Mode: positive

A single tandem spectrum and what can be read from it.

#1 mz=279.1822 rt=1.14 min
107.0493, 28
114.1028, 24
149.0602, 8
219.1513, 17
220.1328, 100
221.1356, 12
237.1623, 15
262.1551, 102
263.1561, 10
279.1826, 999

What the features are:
1 (279.1822): Likely formula C14H22N4O2 ([M+H]+, ion C14H23N4O2+).
Ranked candidates for C14H22N4O2 [M+H]+: N=C(N)NCCCCNC(=O)CCc1ccc(O)cc1 (in silico): 20%; other: 80%
Peak assignments: 107.0493 C7H7O+; 114.1028 C5H12N3+; 149.0602 C9H9O2+; 220.1328 C13H18NO2+ (CH5N3 lost); 262.1551 C14H20N3O2+ (NH3 lost); 279.1826 precursor
